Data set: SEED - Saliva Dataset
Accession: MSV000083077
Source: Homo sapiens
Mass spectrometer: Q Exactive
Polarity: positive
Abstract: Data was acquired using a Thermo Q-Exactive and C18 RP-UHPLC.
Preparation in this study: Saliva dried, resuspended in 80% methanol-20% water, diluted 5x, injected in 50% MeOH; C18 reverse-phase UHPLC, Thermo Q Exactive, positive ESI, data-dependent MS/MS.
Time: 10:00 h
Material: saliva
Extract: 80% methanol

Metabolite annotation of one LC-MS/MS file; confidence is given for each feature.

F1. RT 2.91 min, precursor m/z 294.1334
70.0654 | 100 [C4H8N+]; 91.0543 | 2; 102.0913 | 3; 119.0491 | 5 [C8H7O+ (loss of C7H13NO4)]; 123.1167 | 2; 128.0705 | 33 [C6H10NO2+ (loss of C9H10O3)]; 130.0863 | 72 [C6H12NO2+ (loss of C9H8O3)]; 137.0599 | 5 [C8H9O2+ (loss of C7H11NO3)]; 147.0440 | 44 [C9H7O2+ (loss of C6H13NO3)]; 151.0754 | 2; 234.1126 | 13 [C13H16NO3+ (loss of C2H4O2)]; 248.1282 | 2; 276.1227 | 3; 294.1331 | 10 [C15H20NO5+ (precursor)]
What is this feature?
Ion C15H20NO5+, likely [M+H]+ of C15H19NO5; structure open. Likely class: Carboxylic acids and derivatives.

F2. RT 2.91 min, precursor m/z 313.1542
70.0654 | 20 [C4H8N+]; 86.0966 | 23 [C5H12N+]; 110.0716 | 2; 120.0808 | 100 [C8H10N+ (loss of C10H11NO3)]; 166.0864 | 3
Identity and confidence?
[M+H]+ of C18H20N2O3: Phe-Phe, NC(Cc1ccccc1)C(=O)NC(Cc1ccccc1)C(=O)O, or an isomer much like it. Likely class: Carboxylic acids and derivatives.
Ranked candidates for C18H20N2O3 [M+H]+: Phe-Phe, NC(Cc1ccccc1)C(=O)NC(Cc1ccccc1)C(=O)O 0.93; none of these 0.07

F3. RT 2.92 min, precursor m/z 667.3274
70.0654 | 100 [C4H8N+]; 84.0445 | 17 [C4H6NO+]; 84.0810 | 4 [C5H10N+]; 86.0966 | 6 [C5H12N+]; 98.0605 | 4 [C5H8NO+]; 110.0712 | 3; 115.0868 | 4 [C5H11N2O+]; 116.0707 | 25 [C5H10NO2+]; 120.0805 | 4; 126.0548 | 4 [C6H8NO2+]; 127.0865 | 6 [C6H11N2O+]; 129.1025 | 11 [C6H13N2O+]; 155.0808 | 10 [C7H11N2O2+]; 169.1334 | 3; 226.1186 | 4; 227.1026 | 4; 244.1295 | 4; 279.1345 | 3; 355.1627 | 3; 356.1689 | 3; 395.1937 | 3; 401.7051 | 3; 423.1537 | 4; 424.1418 | 3; 425.1995 | 6; 441.1584 | 12; 554.2440 | 5; 667.3300 | 25 [C28H48N6NaO11+ (precursor)]
What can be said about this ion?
Ion C28H48N6NaO11+, likely [M+Na]+ of C28H48N6O11; structure open. Likely class: Polypeptides. This ion alone may not settle the call.
